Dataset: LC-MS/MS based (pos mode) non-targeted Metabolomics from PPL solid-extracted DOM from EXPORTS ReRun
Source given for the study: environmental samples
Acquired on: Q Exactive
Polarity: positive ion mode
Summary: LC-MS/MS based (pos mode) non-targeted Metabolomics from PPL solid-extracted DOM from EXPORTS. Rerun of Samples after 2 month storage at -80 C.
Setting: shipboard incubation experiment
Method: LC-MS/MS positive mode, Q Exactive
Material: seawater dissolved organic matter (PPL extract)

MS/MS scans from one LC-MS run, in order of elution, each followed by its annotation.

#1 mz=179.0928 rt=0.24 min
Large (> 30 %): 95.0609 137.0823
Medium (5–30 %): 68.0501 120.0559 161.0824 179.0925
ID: The ion is C8H11N4O+.

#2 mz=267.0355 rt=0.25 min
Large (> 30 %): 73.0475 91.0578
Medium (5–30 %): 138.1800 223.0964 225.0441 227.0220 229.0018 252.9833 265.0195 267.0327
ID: No annotation.

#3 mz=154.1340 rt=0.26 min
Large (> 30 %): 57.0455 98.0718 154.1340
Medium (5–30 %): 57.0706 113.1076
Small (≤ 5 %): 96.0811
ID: Fragments: 98.0718 C4H8N3+, 57.0455 C2H5N2+. C8H16N3+; most likely C8H15N3 as [M+H]+. No structure assigned.

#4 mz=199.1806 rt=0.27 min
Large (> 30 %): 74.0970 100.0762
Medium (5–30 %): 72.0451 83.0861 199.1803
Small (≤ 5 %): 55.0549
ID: Fragments: 100.0762 C5H10NO+, 74.0970 C4H12N+, 72.0451 C3H6NO+. C11H23N2O+; most likely C11H22N2O as [M+H]+. No structure assigned.
Candidates for C11H22N2O [M+H]+, with the chance of each: 3-cyclohexyl-1,1-diethylurea, CCN(CC)C(=O)NC1CCCCC1 (0.20) | something else (0.80)

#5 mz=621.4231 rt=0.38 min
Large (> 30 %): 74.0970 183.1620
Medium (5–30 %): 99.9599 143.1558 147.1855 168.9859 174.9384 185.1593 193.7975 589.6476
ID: No annotation.

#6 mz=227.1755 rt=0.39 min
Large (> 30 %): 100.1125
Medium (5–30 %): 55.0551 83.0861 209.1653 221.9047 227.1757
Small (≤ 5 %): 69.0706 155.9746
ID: Main product ions: 209.1653 C12H21N2O+, 100.1125 C6H14N+, 55.0551 C4H7+. The ion is C12H23N2O2+.

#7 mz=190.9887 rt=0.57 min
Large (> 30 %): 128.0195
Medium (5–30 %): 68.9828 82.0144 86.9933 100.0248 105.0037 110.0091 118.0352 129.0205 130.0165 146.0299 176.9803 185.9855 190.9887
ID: No confident match or formula.

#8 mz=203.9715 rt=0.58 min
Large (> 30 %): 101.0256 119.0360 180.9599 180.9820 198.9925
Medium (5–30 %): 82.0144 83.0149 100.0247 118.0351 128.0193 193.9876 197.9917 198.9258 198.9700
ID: No annotation.

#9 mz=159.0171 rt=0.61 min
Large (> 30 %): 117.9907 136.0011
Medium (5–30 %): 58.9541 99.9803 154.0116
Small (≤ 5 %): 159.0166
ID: Not annotated.

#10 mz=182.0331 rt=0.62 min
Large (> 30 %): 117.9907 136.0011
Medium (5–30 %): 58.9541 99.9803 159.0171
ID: Unassigned.

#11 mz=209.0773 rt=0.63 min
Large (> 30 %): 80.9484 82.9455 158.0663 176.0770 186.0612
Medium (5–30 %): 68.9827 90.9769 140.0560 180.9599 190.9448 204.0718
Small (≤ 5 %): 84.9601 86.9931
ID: No confident match or formula.

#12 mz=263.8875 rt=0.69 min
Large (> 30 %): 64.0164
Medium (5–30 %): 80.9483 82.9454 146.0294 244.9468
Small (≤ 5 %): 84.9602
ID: No annotation.

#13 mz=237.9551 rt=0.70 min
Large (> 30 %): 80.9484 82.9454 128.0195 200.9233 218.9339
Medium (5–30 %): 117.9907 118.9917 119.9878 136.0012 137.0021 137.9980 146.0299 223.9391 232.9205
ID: No confident match or formula.

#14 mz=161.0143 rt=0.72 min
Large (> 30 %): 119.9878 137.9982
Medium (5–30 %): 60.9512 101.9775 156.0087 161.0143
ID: No annotation.

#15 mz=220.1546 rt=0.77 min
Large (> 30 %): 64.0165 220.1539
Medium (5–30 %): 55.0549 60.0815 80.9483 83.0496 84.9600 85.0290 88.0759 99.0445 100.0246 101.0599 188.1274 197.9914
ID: Main product ions: 99.0445 C5H7O2+, 85.0290 C4H5O2+, 83.0496 C5H7O+, 60.0815 C3H10N+. The ion is C10H22NO4+.
Candidates for C10H22NO4 [M]+, with the chance of each: COC1OC(C)C(O)C([N+](C)(C)C)C1O (0.28) | COC1OC(C)C(O)C(O)C1[N+](C)(C)C (in silico) (0.04) | something else (0.68)

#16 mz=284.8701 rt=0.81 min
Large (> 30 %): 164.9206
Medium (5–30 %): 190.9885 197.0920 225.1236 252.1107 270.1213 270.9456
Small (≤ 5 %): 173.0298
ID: No confident match or formula.

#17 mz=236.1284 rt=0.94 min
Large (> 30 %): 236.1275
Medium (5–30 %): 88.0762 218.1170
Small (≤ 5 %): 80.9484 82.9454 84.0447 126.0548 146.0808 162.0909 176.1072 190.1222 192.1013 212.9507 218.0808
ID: Peaks explained: 176.1072 C11H14NO+, 88.0762 C4H10NO+. The ion is C13H18NO3+.

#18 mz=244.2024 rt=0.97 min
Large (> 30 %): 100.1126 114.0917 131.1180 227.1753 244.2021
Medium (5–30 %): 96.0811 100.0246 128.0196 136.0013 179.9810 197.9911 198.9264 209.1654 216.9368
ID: The ion is C12H26N3O2+. Another ion of the same compound would help confirm this.

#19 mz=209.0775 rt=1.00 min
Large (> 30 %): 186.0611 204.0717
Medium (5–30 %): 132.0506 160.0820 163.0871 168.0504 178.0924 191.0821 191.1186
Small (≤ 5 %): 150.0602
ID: Unknown.

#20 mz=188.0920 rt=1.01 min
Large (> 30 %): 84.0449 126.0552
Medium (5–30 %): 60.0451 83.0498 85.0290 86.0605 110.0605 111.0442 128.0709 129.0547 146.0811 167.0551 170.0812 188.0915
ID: Fragments: 128.0709 C6H10NO2+, 126.0552 C6H8NO2+, 84.0449 C4H6NO+, 83.0498 C5H7O+. The ion is C8H14NO4+.

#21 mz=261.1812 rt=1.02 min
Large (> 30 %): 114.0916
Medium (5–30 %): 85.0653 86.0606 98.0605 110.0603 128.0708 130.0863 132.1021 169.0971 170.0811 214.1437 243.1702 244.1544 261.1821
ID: C12H25N2O4+; most likely C12H24N2O4 as [M+H]+. No structure assigned.

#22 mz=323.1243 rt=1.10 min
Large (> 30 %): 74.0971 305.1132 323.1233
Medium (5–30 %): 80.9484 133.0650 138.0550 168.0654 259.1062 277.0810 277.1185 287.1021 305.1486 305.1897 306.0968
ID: Peaks explained: 305.1132 C15H17N2O5+, 168.0654 C8H10NO3+, 138.0550 C7H8NO2+, 74.0971 C4H12N+. The ion is C15H19N2O6+.

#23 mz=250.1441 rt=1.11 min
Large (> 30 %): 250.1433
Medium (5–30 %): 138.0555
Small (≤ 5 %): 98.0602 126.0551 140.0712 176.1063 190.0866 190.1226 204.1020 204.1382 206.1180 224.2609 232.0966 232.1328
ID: Assigned ions: 204.1020 C12H14NO2+, 190.1226 C12H16NO+, 138.0555 C7H8NO2+, 98.0602 C5H8NO+. The ion is C14H20NO3+.

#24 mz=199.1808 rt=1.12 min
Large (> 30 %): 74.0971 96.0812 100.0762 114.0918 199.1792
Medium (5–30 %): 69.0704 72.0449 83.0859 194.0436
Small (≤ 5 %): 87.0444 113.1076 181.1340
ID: Fragments: 114.0918 C6H12NO+, 100.0762 C5H10NO+, 96.0812 C6H10N+, 83.0859 C6H11+, 74.0971 C4H12N+, 72.0449 C3H6NO+. C11H23N2O+; most likely C11H22N2O as [M+H]+. No structure assigned. Class: Organic carbonic acids and derivatives.
Candidates for C11H22N2O [M+H]+, with the chance of each: 3-cyclohexyl-1,1-diethylurea, CCN(CC)C(=O)NC1CCCCC1 (0.20) | something else (0.80)

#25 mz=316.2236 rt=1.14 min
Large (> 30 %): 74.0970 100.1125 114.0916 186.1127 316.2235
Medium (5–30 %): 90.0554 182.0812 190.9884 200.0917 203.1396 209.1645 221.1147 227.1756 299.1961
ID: Fragment formulas: 100.1125 C6H14N+, 74.0970 C4H12N+. C15H30N3O4+; most likely C15H29N3O4 as [M+H]+. No structure assigned.

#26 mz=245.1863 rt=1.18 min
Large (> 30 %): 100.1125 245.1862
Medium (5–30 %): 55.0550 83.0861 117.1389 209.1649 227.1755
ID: C12H25N2O3+; most likely C12H24N2O3 as [M+H]+. No structure assigned.
Candidates for C12H24N2O3 [M+H]+, with the chance of each: 6-(6-aminohexylamino)-6-oxohexanoic acid, NCCCCCCNC(=O)CCCCC(=O)O (in silico) (0.22) | something else (0.78)

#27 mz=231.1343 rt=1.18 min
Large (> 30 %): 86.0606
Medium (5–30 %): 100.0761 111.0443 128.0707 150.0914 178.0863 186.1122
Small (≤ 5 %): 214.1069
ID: The ion is C10H19N2O4+.

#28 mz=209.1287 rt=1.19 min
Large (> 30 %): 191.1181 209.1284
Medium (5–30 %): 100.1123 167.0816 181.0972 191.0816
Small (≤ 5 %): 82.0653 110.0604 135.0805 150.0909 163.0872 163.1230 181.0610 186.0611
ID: Peaks explained: 191.1181 C11H15N2O+, 181.0972 C9H13N2O2+, 167.0816 C8H11N2O2+, 100.1123 C6H14N+. The ion is C11H17N2O2+.

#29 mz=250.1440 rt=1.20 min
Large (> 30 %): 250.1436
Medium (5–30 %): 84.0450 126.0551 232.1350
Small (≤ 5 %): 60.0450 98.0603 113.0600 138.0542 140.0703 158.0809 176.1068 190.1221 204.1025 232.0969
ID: Assigned ions: 204.1025 C12H14NO2+, 176.1068 C11H14NO+, 126.0551 C6H8NO2+, 98.0603 C5H8NO+, 84.0450 C4H6NO+, 60.0450 C2H6NO+. The ion is C14H20NO3+.

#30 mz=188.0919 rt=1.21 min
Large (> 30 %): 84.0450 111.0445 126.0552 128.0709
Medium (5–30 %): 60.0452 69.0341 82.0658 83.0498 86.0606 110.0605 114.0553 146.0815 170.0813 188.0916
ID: The ion is C8H14NO4+. Possibly formed in the source.

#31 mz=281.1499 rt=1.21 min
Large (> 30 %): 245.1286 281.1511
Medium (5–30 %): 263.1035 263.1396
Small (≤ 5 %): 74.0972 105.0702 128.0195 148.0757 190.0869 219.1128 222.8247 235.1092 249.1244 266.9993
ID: Fragments: 263.1396 C14H19N2O3+, 249.1244 C13H17N2O3+, 245.1286 C14H17N2O2+, 235.1092 C12H15N2O3+. The ion is C14H21N2O4+.
Candidates for C14H20N2O4 [M+H]+, with the chance of each: NCCCC(NC(Cc1ccccc1)C(=O)O)C(=O)O (0.15) | 2,5-bis(propylamino)terephthalic acid, CCCNc1cc(C(=O)O)c(NCCC)cc1C(=O)O (0.09) | something else (0.76)

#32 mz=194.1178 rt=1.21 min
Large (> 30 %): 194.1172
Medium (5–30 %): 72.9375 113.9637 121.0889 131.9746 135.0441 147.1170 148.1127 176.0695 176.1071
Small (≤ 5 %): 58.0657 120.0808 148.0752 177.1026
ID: Fragments: 176.1071 C11H14NO+, 148.1127 C10H14N+, 135.0441 C8H7O2+, 58.0657 C3H8N+. The ion is C11H16NO2+.

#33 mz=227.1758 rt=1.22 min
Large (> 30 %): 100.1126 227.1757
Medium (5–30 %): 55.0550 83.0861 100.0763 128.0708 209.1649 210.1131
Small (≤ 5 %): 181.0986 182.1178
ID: Fragments: 209.1649 C12H21N2O+, 100.1126 C6H14N+, 100.0763 C5H10NO+, 83.0861 C6H11+. The ion is C12H23N2O2+.
